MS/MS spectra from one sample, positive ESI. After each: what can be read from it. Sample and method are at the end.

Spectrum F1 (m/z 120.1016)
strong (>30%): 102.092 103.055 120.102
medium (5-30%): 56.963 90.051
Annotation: Composition C5H14NO2+; not identified further. RT 312 s. Energy setting: 50.

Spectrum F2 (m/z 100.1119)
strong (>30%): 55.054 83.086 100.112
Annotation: Fragments: 83.086 C6H11+, 55.054 C4H7+. Composition C6H14N+; not identified further. RT 312 s. Energy setting: 50.

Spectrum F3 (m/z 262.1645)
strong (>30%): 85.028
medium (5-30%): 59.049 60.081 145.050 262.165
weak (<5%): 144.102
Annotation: Peaks explained: 145.050 C6H9O4+, 85.028 C4H5O2+, 60.081 C3H10N+, 59.049 C3H7O+. [M+H]+ of CAR 5:0;O, C12H23NO5 (rule-based lipid annotation). RT 309 s. Energy setting: 50.

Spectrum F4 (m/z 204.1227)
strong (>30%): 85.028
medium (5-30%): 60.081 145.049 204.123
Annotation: Composition C9H18NO4+; not identified further. Class: Carboxylic acids and derivatives. RT 308 s. Energy setting: 50.

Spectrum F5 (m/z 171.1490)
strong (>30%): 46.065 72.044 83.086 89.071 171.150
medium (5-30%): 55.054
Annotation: C9H18N2O, seen as [M+H]+; assigned to 3-Cyclohexyl-1,1-dimethylurea, CN(C)C(=O)NC1CCCCC1. Class: Organic carbonic acids and derivatives. RT 320 s. Energy setting: 50.
Structure candidates for C9H18N2O [M+H]+, most likely first: 3-Cyclohexyl-1,1-dimethylurea, CN(C)C(=O)NC1CCCCC1 (0.92); other (0.08)

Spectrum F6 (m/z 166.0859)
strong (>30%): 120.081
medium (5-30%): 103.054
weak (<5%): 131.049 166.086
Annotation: Neutral losses: CH2O2 (formic acid (or H2O + CO)) to 120.081. Characteristic ions: 120.081 phenylalanine immonium. [M+H]+, C9H11NO2, NC(Cc1ccccc1)C(=O)O, Phenylalanine [level 2]. (Carboxylic acids and derivatives). RT 310 s. Energy setting: 50.

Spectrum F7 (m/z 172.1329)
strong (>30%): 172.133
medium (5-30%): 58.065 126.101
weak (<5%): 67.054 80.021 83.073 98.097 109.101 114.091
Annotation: Composition C9H18NO2+; not identified further. RT 319 s. Energy setting: 50.

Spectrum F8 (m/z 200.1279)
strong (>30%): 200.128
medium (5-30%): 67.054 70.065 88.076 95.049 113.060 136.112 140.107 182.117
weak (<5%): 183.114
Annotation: Peaks explained: 182.117 C10H16NO2+, 136.112 C9H14N+, 113.060 C6H9O2+, 95.049 C6H7O+, 88.076 C4H10NO+, 67.054 C5H7+. Likely formula C10H17NO3 ([M+H]+, ion C10H18NO3+). RT 307 s. Energy setting: 50.

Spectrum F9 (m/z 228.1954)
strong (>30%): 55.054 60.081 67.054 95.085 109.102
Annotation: Composition C13H26NO2+; not identified further. RT 310 s. Energy setting: 50.

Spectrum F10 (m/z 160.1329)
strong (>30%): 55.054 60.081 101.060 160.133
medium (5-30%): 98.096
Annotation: Peaks explained: 101.060 C5H9O2+, 98.096 C6H12N+, 60.081 C3H10N+, 55.054 C4H7+. Composition C8H18NO2+; not identified further. RT 317 s. Energy setting: 50.

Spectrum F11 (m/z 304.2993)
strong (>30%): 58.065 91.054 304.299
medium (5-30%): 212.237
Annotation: Benzododecinium, CCCCCCCCCCCC[N+](C)(C)Cc1ccccc1 or a close isomer (C21H38N, [M]+). Class: Benzene and substituted derivatives. RT 314 s. Energy setting: 50.
Structure candidates for C21H38N [M]+, most likely first: Benzododecinium, CCCCCCCCCCCC[N+](C)(C)Cc1ccccc1 (0.97); other (0.03)

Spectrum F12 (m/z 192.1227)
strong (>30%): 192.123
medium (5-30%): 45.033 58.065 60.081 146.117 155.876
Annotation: Composition C8H18NO4+; not identified further. RT 315 s. Energy setting: 50.

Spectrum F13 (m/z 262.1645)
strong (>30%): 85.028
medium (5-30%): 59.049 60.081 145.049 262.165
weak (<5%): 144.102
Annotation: CAR 5:0;O, C12H23NO5, [M+H]+; acylcarnitine by its class-specific fragments. The places of the oxygens and of any double bond are not determined. RT 314 s. Energy setting: 50.

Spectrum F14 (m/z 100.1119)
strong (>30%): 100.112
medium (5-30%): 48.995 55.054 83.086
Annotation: Fragment formulas: 83.086 C6H11+, 55.054 C4H7+. Composition C6H14N+; not identified further. RT 318 s. Energy setting: 50.

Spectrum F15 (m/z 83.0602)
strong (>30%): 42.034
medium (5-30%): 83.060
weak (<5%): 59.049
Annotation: Composition C4H7N2+; not identified further. RT 310 s. Energy setting: 50.

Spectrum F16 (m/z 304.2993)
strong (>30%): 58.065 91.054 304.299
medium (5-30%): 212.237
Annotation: Assigned ions: 212.237 C14H30N+, 91.054 C7H7+, 58.065 C3H8N+. Benzododecinium, CCCCCCCCCCCC[N+](C)(C)Cc1ccccc1 or a close isomer (C21H38N, [M]+). Class: Benzene and substituted derivatives. RT 318 s. Energy setting: 50.
Structure candidates for C21H38N [M]+, most likely first: Benzododecinium, CCCCCCCCCCCC[N+](C)(C)Cc1ccccc1 (0.97); other (0.03)

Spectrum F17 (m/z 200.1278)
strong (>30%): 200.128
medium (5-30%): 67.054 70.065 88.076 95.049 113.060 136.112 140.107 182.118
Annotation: Likely formula C10H17NO3 ([M+H]+, ion C10H18NO3+). RT 312 s. Energy setting: 50.

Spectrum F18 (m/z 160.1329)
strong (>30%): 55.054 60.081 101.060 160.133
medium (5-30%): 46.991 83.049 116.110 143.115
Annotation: Fragments: 101.060 C5H9O2+, 60.081 C3H10N+, 55.054 C4H7+. Composition C8H18NO2+; not identified further. RT 312 s. Energy setting: 50.

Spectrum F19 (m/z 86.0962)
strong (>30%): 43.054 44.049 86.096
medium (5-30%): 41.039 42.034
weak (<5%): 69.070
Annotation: Assigned ions: 44.049 C2H6N+, 43.054 C3H7+, 42.034 C2H4N+, 41.039 C3H5+. Composition C5H12N+; not identified further. May be an in-source fragment. RT 311 s. Energy setting: 50.

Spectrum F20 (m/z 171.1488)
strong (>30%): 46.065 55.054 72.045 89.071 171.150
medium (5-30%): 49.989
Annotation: Likely formula C9H18N2O ([M+H]+, ion C9H19N2O+). Class: Organic carbonic acids and derivatives. RT 311 s. Energy setting: 50.
Structure candidates for C9H18N2O [M+H]+, most likely first: 3-Cyclohexyl-1,1-dimethylurea, CN(C)C(=O)NC1CCCCC1 (0.11); other (0.89)

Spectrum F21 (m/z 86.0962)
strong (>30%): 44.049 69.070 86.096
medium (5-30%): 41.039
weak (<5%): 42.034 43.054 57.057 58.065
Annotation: Fragments: 69.070 C5H9+, 44.049 C2H6N+, 43.054 C3H7+, 41.039 C3H5+. Composition C5H12N+; not identified further. May be an in-source fragment. RT 320 s. Energy setting: 50.

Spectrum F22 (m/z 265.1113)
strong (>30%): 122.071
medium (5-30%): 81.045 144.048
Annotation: Peaks explained: 144.048 C6H10NOS+, 122.071 C6H8N3+, 81.045 C4H5N2+. Thiamine, C12H17N4OS, [M]+, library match (level 2). SMILES C(CO)c1sc[n+](Cc2cnc(C)[nH]c2=N)c1C. (Organoheterocyclic compounds / Diazines). RT 319 s. Energy setting: 50.

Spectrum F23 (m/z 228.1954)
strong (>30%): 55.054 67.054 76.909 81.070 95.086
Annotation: Composition C13H26NO2+; not identified further. RT 320 s. Energy setting: 50.

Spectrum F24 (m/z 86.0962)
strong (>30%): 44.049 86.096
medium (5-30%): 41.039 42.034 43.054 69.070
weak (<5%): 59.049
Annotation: Composition C5H12N+; not identified further. May be an in-source fragment. RT 316 s. Energy setting: 50.

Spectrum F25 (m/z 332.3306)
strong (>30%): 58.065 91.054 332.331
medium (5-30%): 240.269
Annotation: Assigned ions: 240.269 C16H34N+, 91.054 C7H7+, 58.065 C3H8N+. Benzyl-dimethyl-tetradecylammonium, CCCCCCCCCCCCCC[N+](C)(C)Cc1ccccc1 or a close isomer (C23H42N, [M]+). Class: Benzene and substituted derivatives. RT 318 s. Energy setting: 50.
Structure candidates for C23H42N [M]+, most likely first: Benzyl-dimethyl-tetradecylammonium, CCCCCCCCCCCCCC[N+](C)(C)Cc1ccccc1 (0.97); other (0.03)

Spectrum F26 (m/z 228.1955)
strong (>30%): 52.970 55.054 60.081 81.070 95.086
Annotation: Composition C13H26NO2+; not identified further. RT 315 s. Energy setting: 50.

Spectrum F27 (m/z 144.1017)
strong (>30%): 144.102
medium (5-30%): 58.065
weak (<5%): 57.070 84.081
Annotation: Composition C7H14NO2+; not identified further. RT 319 s. Energy setting: 50.

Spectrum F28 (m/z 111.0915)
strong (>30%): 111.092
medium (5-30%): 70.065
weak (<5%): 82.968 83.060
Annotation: Composition C6H11N2+; not identified further. RT 316 s. Energy setting: 50.

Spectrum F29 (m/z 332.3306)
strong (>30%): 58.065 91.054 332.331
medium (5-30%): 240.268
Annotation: Benzyl-dimethyl-tetradecylammonium, CCCCCCCCCCCCCC[N+](C)(C)Cc1ccccc1 or a close isomer (C23H42N, [M]+). Class: Benzene and substituted derivatives. RT 309 s. Energy setting: 50.
Structure candidates for C23H42N [M]+, most likely first: Benzyl-dimethyl-tetradecylammonium, CCCCCCCCCCCCCC[N+](C)(C)Cc1ccccc1 (0.97); other (0.03)

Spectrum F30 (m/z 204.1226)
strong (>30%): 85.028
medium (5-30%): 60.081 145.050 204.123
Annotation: Composition C9H18NO4+; not identified further. Class: Carboxylic acids and derivatives. RT 317 s. Energy setting: 50.

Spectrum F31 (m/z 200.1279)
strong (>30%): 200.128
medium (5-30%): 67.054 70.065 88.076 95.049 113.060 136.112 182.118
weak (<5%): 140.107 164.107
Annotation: Assigned ions: 182.118 C10H16NO2+, 95.049 C6H7O+. Likely formula C10H17NO3 ([M+H]+, ion C10H18NO3+). RT 317 s. Energy setting: 50.

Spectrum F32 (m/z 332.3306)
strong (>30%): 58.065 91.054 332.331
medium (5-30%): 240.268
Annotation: Fragments: 240.268 C16H34N+, 91.054 C7H7+, 58.065 C3H8N+. Benzyl-dimethyl-tetradecylammonium, CCCCCCCCCCCCCC[N+](C)(C)Cc1ccccc1 or a close isomer (C23H42N, [M]+). Class: Benzene and substituted derivatives. RT 314 s. Energy setting: 50.
Structure candidates for C23H42N [M]+, most likely first: Benzyl-dimethyl-tetradecylammonium, CCCCCCCCCCCCCC[N+](C)(C)Cc1ccccc1 (0.96); other (0.04)

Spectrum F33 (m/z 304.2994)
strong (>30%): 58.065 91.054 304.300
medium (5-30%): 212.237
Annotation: Composition C21H38N+; not identified further. Class: Benzene and substituted derivatives. RT 309 s. Energy setting: 50.

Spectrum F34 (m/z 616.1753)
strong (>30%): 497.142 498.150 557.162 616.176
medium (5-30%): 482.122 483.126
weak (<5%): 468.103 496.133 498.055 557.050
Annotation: Unknown. RT 317 s. Energy setting: 50.

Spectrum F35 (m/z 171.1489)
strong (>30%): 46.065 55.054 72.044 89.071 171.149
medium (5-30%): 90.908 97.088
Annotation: C9H18N2O, seen as [M+H]+; assigned to 3-Cyclohexyl-1,1-dimethylurea, CN(C)C(=O)NC1CCCCC1. Class: Organic carbonic acids and derivatives. RT 306 s. Energy setting: 50.
Structure candidates for C9H18N2O [M+H]+, most likely first: 3-Cyclohexyl-1,1-dimethylurea, CN(C)C(=O)NC1CCCCC1 (0.90); other (0.10)

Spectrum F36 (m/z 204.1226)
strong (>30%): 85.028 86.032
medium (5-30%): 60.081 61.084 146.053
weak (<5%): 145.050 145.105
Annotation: Main product ions: 85.028 C4H5O2+, 60.081 C3H10N+. Composition C9H18NO4+; not identified further. Class: Fatty Acyls. RT 312 s. Energy setting: 50.
Structure candidates for C9H18NO4 [M+H]+, most likely first: Acetylcarnitine, CC(=O)OC(CC(=O)O)C[N+](C)(C)C (0.30); other (0.70)

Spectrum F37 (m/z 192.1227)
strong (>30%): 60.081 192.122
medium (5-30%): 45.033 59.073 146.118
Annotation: Composition C8H18NO4+; not identified further. RT 310 s. Energy setting: 50.

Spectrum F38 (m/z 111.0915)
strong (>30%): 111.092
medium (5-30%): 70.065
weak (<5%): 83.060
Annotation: Peaks explained: 83.060 C4H7N2+, 70.065 C4H8N+. Composition C6H11N2+; not identified further. RT 320 s. Energy setting: 50.

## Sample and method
Acquired on: Thermo Orbitrap Exploris 240
Run type: pooled QC
Run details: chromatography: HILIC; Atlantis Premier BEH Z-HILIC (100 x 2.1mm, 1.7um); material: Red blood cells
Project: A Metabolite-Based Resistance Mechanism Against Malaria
